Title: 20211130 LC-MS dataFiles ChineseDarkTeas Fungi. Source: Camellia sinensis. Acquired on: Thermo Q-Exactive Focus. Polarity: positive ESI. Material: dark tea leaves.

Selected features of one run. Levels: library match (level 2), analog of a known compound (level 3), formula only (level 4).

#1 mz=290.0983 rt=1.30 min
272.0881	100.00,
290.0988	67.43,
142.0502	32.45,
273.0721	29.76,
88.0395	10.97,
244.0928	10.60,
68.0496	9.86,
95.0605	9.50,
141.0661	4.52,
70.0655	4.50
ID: Ion formula C10H16N3O7+; adduct and structure open.
Fragment ions: 290.0988 C10H16N3O7+ precursor; 273.0721 C10H13N2O7+ (NH3 lost); 272.0881 C10H14N3O6+ (H2O lost); 244.0928 C9H14N3O5+ (CH2O2 lost); 142.0502 C6H8NO3+; 141.0661 C6H9N2O2+; 95.0605 C5H7N2+; 88.0395 C3H6NO2+; 70.0655 C4H8N+; 68.0496 C4H6N+

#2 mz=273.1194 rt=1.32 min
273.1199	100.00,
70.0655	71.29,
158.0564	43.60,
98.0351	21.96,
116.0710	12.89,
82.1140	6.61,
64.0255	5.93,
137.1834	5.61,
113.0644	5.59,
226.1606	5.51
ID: C10H17N4O5+; most likely C10H16N4O5 as [M+H]+. No structure assigned.
Ranked candidates for C10H16N4O5 [M+H]+: NC(CCCN=C1NC(=O)C(CC(=O)O)N1)C(=O)O (in silico): 21%; other: 79%
Fragment ions: 273.1199 C10H17N4O5+ precursor; 158.0564 C5H8N3O3+; 116.0710 C5H10NO2+; 98.0351 C3H4N3O+; 70.0655 C4H8N+

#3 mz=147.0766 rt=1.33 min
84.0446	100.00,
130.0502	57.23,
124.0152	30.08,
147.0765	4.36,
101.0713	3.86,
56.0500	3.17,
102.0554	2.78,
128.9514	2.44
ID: Glutamine, C5H10N2O3, [M+H]+, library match (level 2). SMILES N=C(O)CCC(N)C(=O)O.
Fragment ions: 147.0765 C5H11N2O3+ precursor; 130.0502 C5H8NO3+ (NH3 lost); 102.0554 C4H8NO2+ (CH3NO lost); 101.0713 C4H9N2O+ (CH2O2 lost); 84.0446 C4H6NO+ (CH5NO2 lost); 56.0500 C3H6N+ (C2H5NO3 lost)

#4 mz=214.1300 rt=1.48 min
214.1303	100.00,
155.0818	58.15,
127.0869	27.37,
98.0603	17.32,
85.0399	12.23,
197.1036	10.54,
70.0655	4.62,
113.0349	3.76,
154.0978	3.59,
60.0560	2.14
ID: C8H16N5O2+; most likely C8H15N5O2 as [M+H]+. No structure assigned.
Ranked candidates for C8H15N5O2 [M+H]+: 2-[3-[(2S)-3,6-dioxopiperazin-2-yl]propyl]guanidine, NC(N)=NCCCC1NC(=O)CNC1=O: 46%; other: 54%
Fragment ions: 214.1303 C8H16N5O2+ precursor; 197.1036 C8H13N4O2+ (NH3 lost); 155.0818 C7H11N2O2+ (CH5N3 lost); 154.0978 C7H12N3O+ (CH4N2O lost); 127.0869 C6H11N2O+ (C2H5N3O lost); 113.0349 C4H5N2O2+; 98.0603 C5H8NO+; 85.0399 C3H5N2O+; 70.0655 C4H8N+

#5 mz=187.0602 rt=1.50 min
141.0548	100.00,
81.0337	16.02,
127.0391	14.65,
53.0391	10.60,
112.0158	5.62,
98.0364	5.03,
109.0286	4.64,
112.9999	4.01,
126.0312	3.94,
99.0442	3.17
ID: Ion formula C8H11O5+; adduct and structure open.
Fragment ions: 141.0548 C7H9O3+ (CH2O2 lost); 127.0391 C6H7O3+ (C2H4O2 lost); 109.0286 C6H5O2+ (C2H6O3 lost); 81.0337 C5H5O+; 53.0391 C4H5+

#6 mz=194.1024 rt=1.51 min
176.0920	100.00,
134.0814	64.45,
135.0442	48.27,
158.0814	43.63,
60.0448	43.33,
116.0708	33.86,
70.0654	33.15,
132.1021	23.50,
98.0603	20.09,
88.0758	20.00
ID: C7H16NO5+; most likely C7H15NO5 as [M+H]+. No structure assigned.
Ranked candidates for C7H15NO5 [M+H]+: N-[(2S,3R,4R)-1,3,4,5-tetrahydroxypentan-2-yl]acetamide, CC(=O)NC(CO)C(O)C(O)CO: 35%; N-[(2R,3S,4R)-2,3,4,5-tetrahydroxypentyl]acetamide, CC(=O)NCC(O)C(O)C(O)CO (in silico): 3%; other: 62%
Fragment ions: 176.0920 C7H14NO4+ (H2O lost); 158.0814 C7H12NO3+ (2 H2O lost); 134.0814 C5H12NO3+ (C2H4O2 lost); 132.1021 C6H14NO2+ (CH2O3 lost); 116.0708 C5H10NO2+ (C2H6O3 lost); 98.0603 C5H8NO+ (C2H8O4 lost); 88.0758 C4H10NO+; 70.0654 C4H8N+; 60.0448 C2H6NO+

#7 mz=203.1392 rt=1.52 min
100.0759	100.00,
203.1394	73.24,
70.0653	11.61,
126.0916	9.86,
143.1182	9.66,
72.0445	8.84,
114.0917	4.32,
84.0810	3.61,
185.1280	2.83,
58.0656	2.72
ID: Ion formula C9H19N2O3+; adduct and structure open.
Fragment ions: 203.1394 C9H19N2O3+ precursor; 143.1182 C7H15N2O+ (C2H4O2 lost); 126.0916 C7H12NO+ (C2H7NO2 lost); 114.0917 C6H12NO+ (C3H7NO2 lost); 100.0759 C5H10NO+; 72.0445 C3H6NO+; 70.0653 C4H8N+

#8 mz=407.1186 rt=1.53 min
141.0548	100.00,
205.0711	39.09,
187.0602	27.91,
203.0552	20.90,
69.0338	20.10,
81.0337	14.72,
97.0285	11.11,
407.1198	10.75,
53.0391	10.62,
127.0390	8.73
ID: Ion formula probably C16H23O12+.
Fragment ions: 407.1198 C16H23O12+ precursor; 205.0711 C8H13O6+; 203.0552 C8H11O6+; 187.0602 C8H11O5+; 141.0548 C7H9O3+; 127.0390 C6H7O3+; 97.0285 C5H5O2+; 81.0337 C5H5O+; 69.0338 C4H5O+; 53.0391 C4H5+

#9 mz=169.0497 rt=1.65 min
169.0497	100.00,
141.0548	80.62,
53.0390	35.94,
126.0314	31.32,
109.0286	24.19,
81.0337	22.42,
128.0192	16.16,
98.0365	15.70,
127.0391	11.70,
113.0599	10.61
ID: Ion formula C8H9O4+; adduct and structure open.
Fragment ions: 169.0497 C8H9O4+ precursor; 141.0548 C7H9O3+ (CO lost); 127.0391 C6H7O3+ (C2H2O lost); 126.0314 C6H6O3+•; 113.0599 C6H9O2+ (C2O2 lost); 109.0286 C6H5O2+ (C2H4O2 lost); 81.0337 C5H5O+ (C3H4O3 lost); 53.0390 C4H5+

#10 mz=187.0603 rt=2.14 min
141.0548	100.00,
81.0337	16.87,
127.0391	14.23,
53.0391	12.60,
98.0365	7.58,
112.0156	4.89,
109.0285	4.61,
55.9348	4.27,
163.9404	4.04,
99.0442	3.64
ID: Level 3: related to the [M+H]+ ion of Penicillic acid, C=C(C)C(=O)C(=CC(=O)O)OC, with +O (+15.9949 Da). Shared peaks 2, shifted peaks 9. So [M+H]+ of C8H10O5. The formula is firmer than the structure.
Fragment ions: 141.0548 C7H9O3+ (CH2O2 lost); 127.0391 C6H7O3+ (C2H4O2 lost); 109.0285 C6H5O2+ (C2H6O3 lost); 99.0442 C5H7O2+ (C3H4O3 lost); 81.0337 C5H5O+

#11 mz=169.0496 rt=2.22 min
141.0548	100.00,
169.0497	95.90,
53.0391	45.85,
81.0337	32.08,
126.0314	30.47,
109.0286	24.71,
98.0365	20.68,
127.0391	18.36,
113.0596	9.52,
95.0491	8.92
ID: Ion formula C8H9O4+; adduct and structure open. Likely class: Organooxygen compounds.
Fragment ions: 169.0497 C8H9O4+ precursor; 141.0548 C7H9O3+ (CO lost); 127.0391 C6H7O3+ (C2H2O lost); 126.0314 C6H6O3+•; 113.0596 C6H9O2+ (C2O2 lost); 109.0286 C6H5O2+ (C2H4O2 lost); 95.0491 C6H7O+ (C2H2O3 lost); 81.0337 C5H5O+ (C3H4O3 lost); 53.0391 C4H5+

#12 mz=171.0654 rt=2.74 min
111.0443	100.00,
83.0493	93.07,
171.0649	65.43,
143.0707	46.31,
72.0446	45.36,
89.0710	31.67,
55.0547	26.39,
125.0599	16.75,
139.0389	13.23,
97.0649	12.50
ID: Ion formula C8H11O4+; adduct and structure open.
Fragment ions: 171.0649 C8H11O4+ precursor; 143.0707 C7H11O3+ (CO lost); 139.0389 C7H7O3+ (CH4O lost); 125.0599 C7H9O2+ (CH2O2 lost); 111.0443 C6H7O2+ (C2H4O2 lost); 97.0649 C6H9O+ (C2H2O3 lost); 83.0493 C5H7O+ (C3H4O3 lost); 55.0547 C4H7+

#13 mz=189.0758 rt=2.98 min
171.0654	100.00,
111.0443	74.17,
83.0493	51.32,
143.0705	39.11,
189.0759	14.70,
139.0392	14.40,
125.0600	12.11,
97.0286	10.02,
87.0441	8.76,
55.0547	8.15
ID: C8H13O5+; most likely C8H12O5 as [M+H]+. No structure assigned.
Fragment ions: 189.0759 C8H13O5+ precursor; 171.0654 C8H11O4+ (H2O lost); 143.0705 C7H11O3+ (CH2O2 lost); 139.0392 C7H7O3+ (CH6O2 lost); 125.0600 C7H9O2+ (CH2O2 + H2O lost); 111.0443 C6H7O2+ (C2H6O3 lost); 97.0286 C5H5O2+ (C3H8O3 lost); 87.0441 C4H7O2+; 83.0493 C5H7O+; 55.0547 C4H7+

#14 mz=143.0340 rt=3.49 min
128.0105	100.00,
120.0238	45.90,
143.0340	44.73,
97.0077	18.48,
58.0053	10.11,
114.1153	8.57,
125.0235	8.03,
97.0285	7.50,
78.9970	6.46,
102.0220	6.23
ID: C6H7O4+; most likely C6H6O4 as [M+H]+. No structure assigned.
Ranked candidates for C6H6O4 [M+H]+: 3-hydroxy-2-methoxypyran-4-one, COc1occc(=O)c1O: 18%; COc1c(O)occc1=O (in silico): 9%; InChI=1/C6H6O4/c1-9-5-3-10-2-4(7)6(5)8/h2-3,7H,1H, COc1cocc(O)c1=O: 4%; other: 69%
Fragment ions: 143.0340 C6H7O4+ precursor; 128.0105 C5H4O4+•; 125.0235 C6H5O3+ (H2O lost); 97.0285 C5H5O2+ (CH2O2 lost)

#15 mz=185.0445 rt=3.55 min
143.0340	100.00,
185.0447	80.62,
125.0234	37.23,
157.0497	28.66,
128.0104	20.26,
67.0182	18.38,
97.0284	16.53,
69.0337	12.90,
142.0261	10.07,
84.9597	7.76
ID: C8H9O5+; most likely C8H8O5 as [M+H]+. No structure assigned.
Ranked candidates for C8H8O5 [M+H]+: methyl 4-methoxy-6-oxopyran-2-carboxylate, COC(=O)c1cc(OC)cc(=O)o1: 6%; 2-hydroxy-3,5-dimethoxycyclohexa-2,5-diene-1,4-dione, COC1=CC(=O)C(O)=C(OC)C1=O: 4%; methyl 5-methoxy-4-oxopyran-2-carboxylate, COC(=O)c1cc(=O)c(OC)co1 (in silico): 3%; other: 87%
Fragment ions: 185.0447 C8H9O5+ precursor; 157.0497 C7H9O4+ (CO lost); 143.0340 C6H7O4+ (C2H2O lost); 142.0261 C6H6O4+•; 128.0104 C5H4O4+•; 125.0234 C6H5O3+ (C2H4O2 lost); 97.0284 C5H5O2+ (C3H4O3 lost); 69.0337 C4H5O+; 67.0182 C4H3O+

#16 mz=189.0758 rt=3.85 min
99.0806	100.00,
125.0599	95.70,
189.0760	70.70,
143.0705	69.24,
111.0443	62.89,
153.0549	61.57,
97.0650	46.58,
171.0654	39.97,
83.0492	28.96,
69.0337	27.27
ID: C8H13O5+; most likely C8H12O5 as [M+H]+. No structure assigned.
Fragment ions: 189.0760 C8H13O5+ precursor; 171.0654 C8H11O4+ (H2O lost); 153.0549 C8H9O3+ (2 H2O lost); 143.0705 C7H11O3+ (CH2O2 lost); 125.0599 C7H9O2+ (CH2O2 + H2O lost); 111.0443 C6H7O2+ (C2H6O3 lost); 99.0806 C6H11O+ (C2H2O4 lost); 97.0650 C6H9O+ (C2H4O4 lost); 83.0492 C5H7O+; 69.0337 C4H5O+

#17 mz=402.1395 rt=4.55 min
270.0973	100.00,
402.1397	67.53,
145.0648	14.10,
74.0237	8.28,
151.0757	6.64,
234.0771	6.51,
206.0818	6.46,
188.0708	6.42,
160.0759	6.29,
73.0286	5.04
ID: The ion is best explained as C17H24NO10+.
Fragment ions: 402.1397 C17H24NO10+ precursor; 270.0973 C12H16NO6+; 234.0771 C12H12NO4+; 206.0818 C11H12NO3+; 188.0708 C11H10NO2+; 160.0759 C10H10NO+; 151.0757 C9H11O2+; 145.0648 C10H9O+; 73.0286 C3H5O2+

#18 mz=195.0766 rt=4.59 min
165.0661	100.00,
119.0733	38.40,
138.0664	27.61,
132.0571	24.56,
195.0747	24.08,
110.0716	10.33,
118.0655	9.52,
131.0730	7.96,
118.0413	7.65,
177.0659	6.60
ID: Ion formula C9H11N2O3+; adduct and structure open. Likely class: Benzene and substituted derivatives.
Fragment ions: 195.0747 C9H11N2O3+ precursor; 177.0659 C9H9N2O2+ (H2O lost); 165.0661 C8H9N2O2+ (CH2O lost); 119.0733 C8H9N+•; 118.0655 C8H8N+ (CH3NO3 lost)

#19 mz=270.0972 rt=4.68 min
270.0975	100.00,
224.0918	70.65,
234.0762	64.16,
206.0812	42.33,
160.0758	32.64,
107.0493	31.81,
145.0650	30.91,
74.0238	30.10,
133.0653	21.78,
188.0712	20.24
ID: C12H16NO6+; most likely C12H15NO6 as [M+H]+. No structure assigned.
Ranked candidates for C12H15NO6 [M+H]+: NC(CC(O)(Cc1ccc(O)cc1)C(=O)O)C(=O)O: 10%; other: 90%
Fragment ions: 270.0975 C12H16NO6+ precursor; 234.0762 C12H12NO4+ (2 H2O lost); 224.0918 C11H14NO4+ (CH2O2 lost); 206.0812 C11H12NO3+ (CH2O2 + H2O lost); 188.0712 C11H10NO2+ (CH6O4 lost); 160.0758 C10H10NO+; 145.0650 C10H9O+; 133.0653 C9H9O+; 107.0493 C7H7O+; 74.0238 C2H4NO2+

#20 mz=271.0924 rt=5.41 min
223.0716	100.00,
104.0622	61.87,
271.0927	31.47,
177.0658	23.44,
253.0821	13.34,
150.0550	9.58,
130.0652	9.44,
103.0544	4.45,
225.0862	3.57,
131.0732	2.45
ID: C11H15N2O6+; most likely C11H14N2O6 as [M+H]+. No structure assigned. Likely class: Carboxylic acids and derivatives.
Ranked candidates for C11H14N2O6 [M+H]+: O=C(O)CNC(CO)C(O)c1ccc([N+](=O)[O-])cc1 (in silico): 20%; other: 80%
Fragment ions: 271.0927 C11H15N2O6+ precursor; 253.0821 C11H13N2O5+ (H2O lost); 223.0716 C10H11N2O4+ (CH4O2 lost); 177.0658 C9H9N2O2+ (C2H6O4 lost); 150.0550 C8H8NO2+; 130.0652 C9H8N+; 104.0622 C8H8+•; 103.0544 C8H7+

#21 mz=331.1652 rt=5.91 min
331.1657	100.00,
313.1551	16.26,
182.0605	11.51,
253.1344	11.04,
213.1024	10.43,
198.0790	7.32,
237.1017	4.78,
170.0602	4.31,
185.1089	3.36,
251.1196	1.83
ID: C18H23N2O4+; most likely C18H22N2O4 as [M+H]+. No structure assigned.
Fragment ions: 331.1657 C18H23N2O4+ precursor; 313.1551 C18H21N2O3+ (H2O lost); 253.1344 C16H17N2O+ (C2H6O3 lost); 213.1024 C13H13N2O+; 198.0790 C12H10N2O+•; 182.0605 C12H8NO+; 170.0602 C11H8NO+

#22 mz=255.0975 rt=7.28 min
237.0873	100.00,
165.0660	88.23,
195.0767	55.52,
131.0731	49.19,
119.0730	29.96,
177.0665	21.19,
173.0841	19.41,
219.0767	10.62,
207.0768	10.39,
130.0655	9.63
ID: Ion formula C11H15N2O5+; adduct and structure open.
Fragment ions: 237.0873 C11H13N2O4+ (H2O lost); 219.0767 C11H11N2O3+ (2 H2O lost); 207.0768 C10H11N2O3+ (CH4O2 lost); 195.0767 C9H11N2O3+ (C2H4O2 lost); 177.0665 C9H9N2O2+ (C2H6O3 lost); 165.0660 C8H9N2O2+ (C3H6O3 lost); 131.0731 C9H9N+•; 130.0655 C9H8N+; 119.0730 C8H9N+•

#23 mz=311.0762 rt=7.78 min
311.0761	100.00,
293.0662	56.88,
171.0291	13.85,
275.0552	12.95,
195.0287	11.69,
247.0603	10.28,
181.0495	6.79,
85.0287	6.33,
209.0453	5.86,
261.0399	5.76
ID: C14H15O8+; most likely C14H14O8 as [M+H]+. No structure assigned.
Fragment ions: 311.0761 C14H15O8+ precursor; 293.0662 C14H13O7+ (H2O lost); 275.0552 C14H11O6+ (2 H2O lost); 261.0399 C13H9O6+ (CH6O2 lost); 247.0603 C13H11O5+ (CH2O2 + H2O lost); 209.0453 C10H9O5+; 195.0287 C9H7O5+; 181.0495 C9H9O4+; 171.0291 C7H7O5+; 85.0287 C4H5O2+

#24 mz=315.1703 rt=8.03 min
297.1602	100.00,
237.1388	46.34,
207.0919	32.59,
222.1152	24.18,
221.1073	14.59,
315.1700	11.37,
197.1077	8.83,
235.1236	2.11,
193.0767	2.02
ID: C18H23N2O3+; most likely C18H22N2O3 as [M+H]+. No structure assigned.
Fragment ions: 315.1700 C18H23N2O3+ precursor; 297.1602 C18H21N2O2+ (H2O lost); 237.1388 C16H17N2+ (C2H6O3 lost); 222.1152 C15H14N2+•; 221.1073 C15H13N2+ (C3H10O3 lost); 197.1077 C13H13N2+

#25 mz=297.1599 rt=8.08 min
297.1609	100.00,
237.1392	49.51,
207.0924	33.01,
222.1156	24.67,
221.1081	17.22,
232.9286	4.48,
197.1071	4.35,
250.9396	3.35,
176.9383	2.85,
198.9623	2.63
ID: Ion formula C18H21N2O2+; adduct and structure open.
Fragment ions: 297.1609 C18H21N2O2+ precursor; 237.1392 C16H17N2+ (C2H4O2 lost); 222.1156 C15H14N2+•; 221.1081 C15H13N2+ (C3H8O2 lost); 207.0924 C14H11N2+ (C4H10O2 lost); 197.1071 C13H13N2+

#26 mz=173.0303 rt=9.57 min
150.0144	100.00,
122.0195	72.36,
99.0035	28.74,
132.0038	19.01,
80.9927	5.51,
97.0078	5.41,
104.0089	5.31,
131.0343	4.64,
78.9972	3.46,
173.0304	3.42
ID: Unassigned.

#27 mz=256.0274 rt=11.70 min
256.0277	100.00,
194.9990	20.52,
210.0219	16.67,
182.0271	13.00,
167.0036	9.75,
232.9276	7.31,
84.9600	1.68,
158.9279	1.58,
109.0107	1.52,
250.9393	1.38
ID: Ion formula probably C10H10NO5S+.
Fragment ions: 256.0277 C10H10NO5S+ precursor; 210.0219 C9H8NO3S+ (CH2O2 lost); 194.9990 C8H5NO3S+•; 182.0271 C8H8NO2S+ (C2H2O3 lost); 167.0036 C7H5NO2S+•; 109.0107 C6H5S+

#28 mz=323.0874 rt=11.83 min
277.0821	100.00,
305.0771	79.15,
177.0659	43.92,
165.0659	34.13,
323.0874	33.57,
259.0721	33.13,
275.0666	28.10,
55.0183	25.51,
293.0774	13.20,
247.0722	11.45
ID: C14H15N2O7+; most likely C14H14N2O7 as [M+H]+. No structure assigned.
Fragment ions: 323.0874 C14H15N2O7+ precursor; 305.0771 C14H13N2O6+ (H2O lost); 293.0774 C13H13N2O6+ (CH2O lost); 277.0821 C13H13N2O5+ (CH2O2 lost); 275.0666 C13H11N2O5+ (CH4O2 lost); 259.0721 C13H11N2O4+ (CH2O2 + H2O lost); 247.0722 C12H11N2O4+ (C2H4O3 lost); 177.0659 C9H9N2O2+; 165.0659 C8H9N2O2+; 55.0183 C3H3O+

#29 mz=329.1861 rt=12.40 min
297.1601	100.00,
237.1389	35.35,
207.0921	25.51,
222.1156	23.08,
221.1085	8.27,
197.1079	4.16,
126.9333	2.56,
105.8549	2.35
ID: C19H25N2O3+; most likely C19H24N2O3 as [M+H]+. No structure assigned.
Fragment ions: 297.1601 C18H21N2O2+ (CH4O lost); 237.1389 C16H17N2+ (C3H8O3 lost); 222.1156 C15H14N2+•; 197.1079 C13H13N2+

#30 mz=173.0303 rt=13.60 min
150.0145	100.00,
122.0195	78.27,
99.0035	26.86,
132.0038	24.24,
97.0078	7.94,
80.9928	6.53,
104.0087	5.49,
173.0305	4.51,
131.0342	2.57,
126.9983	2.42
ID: Unassigned.

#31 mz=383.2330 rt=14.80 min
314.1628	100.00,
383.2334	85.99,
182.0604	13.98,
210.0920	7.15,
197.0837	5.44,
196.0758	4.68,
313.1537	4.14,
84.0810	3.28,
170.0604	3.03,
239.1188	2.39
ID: Ion formula probably C23H31N2O3+.
Fragment ions: 383.2334 C23H31N2O3+ precursor; 314.1628 C18H22N2O3+•; 210.0920 C14H12NO+; 196.0758 C13H10NO+; 182.0604 C12H8NO+

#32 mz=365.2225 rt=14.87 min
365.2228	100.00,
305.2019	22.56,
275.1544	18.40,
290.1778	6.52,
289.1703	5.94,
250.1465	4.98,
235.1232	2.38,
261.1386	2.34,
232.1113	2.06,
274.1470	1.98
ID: Ion formula C23H29N2O2+; adduct and structure open.
Fragment ions: 365.2228 C23H29N2O2+ precursor; 305.2019 C21H25N2+ (C2H4O2 lost); 290.1778 C20H22N2+•; 289.1703 C20H21N2+ (C3H8O2 lost); 275.1544 C19H19N2+ (C4H10O2 lost); 261.1386 C18H17N2+; 250.1465 C17H18N2+•; 235.1232 C16H15N2+

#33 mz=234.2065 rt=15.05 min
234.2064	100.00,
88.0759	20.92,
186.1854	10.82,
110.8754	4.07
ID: Ion formula C12H28NO3+; adduct and structure open.
Ranked candidates for C12H24O3 [M+NH4]+: 12-Hydroxy lauric acid, O=C(O)CCCCCCCCCCCO: 30%; other: 70%
Fragment ions: 234.2064 C12H28NO3+ precursor; 186.1854 C11H24NO+ (CH4O2 lost); 88.0759 C4H10NO+

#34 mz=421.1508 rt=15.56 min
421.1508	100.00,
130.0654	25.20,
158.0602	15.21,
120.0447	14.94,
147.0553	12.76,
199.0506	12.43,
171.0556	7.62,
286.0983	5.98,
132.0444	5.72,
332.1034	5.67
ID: C22H21N4O5+; most likely C22H20N4O5 as [M+H]+. No structure assigned.
Ranked candidates for C22H20N4O5 [M+H]+: Fumigatoside F, CC1NC2N(C1=O)c1ccccc1C2(O)CC(C(=O)O)n1cnc2ccccc2c1=O: 41%; other: 59%
Fragment ions: 421.1508 C22H21N4O5+ precursor; 332.1034 C19H14N3O3+ (C3H7NO2 lost); 286.0983 C18H12N3O+; 199.0506 C11H7N2O2+; 171.0556 C10H7N2O+; 158.0602 C10H8NO+; 147.0553 C8H7N2O+; 132.0444 C8H6NO+; 130.0654 C9H8N+; 120.0447 C7H6NO+

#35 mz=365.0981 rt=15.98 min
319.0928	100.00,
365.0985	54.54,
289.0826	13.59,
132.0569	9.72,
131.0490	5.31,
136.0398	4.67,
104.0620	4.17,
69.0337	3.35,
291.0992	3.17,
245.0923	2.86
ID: Ion formula probably C16H17N2O8+.
Fragment ions: 365.0985 C16H17N2O8+ precursor; 319.0928 C15H15N2O6+ (CH2O2 lost); 289.0826 C14H13N2O5+ (C2H4O3 lost); 136.0398 C7H6NO2+; 131.0490 C9H7O+

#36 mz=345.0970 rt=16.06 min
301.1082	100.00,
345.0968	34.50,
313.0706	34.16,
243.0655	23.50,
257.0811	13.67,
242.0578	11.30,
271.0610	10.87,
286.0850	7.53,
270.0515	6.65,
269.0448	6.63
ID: C18H16O7, [M+H]+: Trypacidin or an isomer (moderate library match). C1=C(OC)C2(Oc3cc(C)cc(OC)c3C2=O)C(C(=O)OC)=CC1=O.
Fragment ions: 345.0968 C18H17O7+ precursor; 313.0706 C17H13O6+ (CH4O lost); 301.1082 C17H17O5+ (CO2 lost); 271.0610 C15H11O5+ (C3H6O2 lost); 257.0811 C15H13O4+ (C3H4O3 lost)

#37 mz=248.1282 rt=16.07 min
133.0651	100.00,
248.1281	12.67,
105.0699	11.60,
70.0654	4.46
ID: Ion formula C14H18NO3+; adduct and structure open.
Fragment ions: 248.1281 C14H18NO3+ precursor; 133.0651 C9H9O+; 105.0699 C8H9+; 70.0654 C4H8N+

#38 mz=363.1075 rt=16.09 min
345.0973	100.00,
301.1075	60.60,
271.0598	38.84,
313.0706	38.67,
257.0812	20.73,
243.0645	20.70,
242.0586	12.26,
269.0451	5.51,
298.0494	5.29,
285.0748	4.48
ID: C18H19O8+; most likely C18H18O8 as [M+H]+. No structure assigned.
Fragment ions: 345.0973 C18H17O7+ (H2O lost); 313.0706 C17H13O6+ (CH6O2 lost); 301.1075 C17H17O5+ (CH2O3 lost); 271.0598 C15H11O5+ (C3H8O3 lost); 269.0451 C15H9O5+ (C3H10O3 lost); 257.0812 C15H13O4+; 242.0586 C14H10O4+•
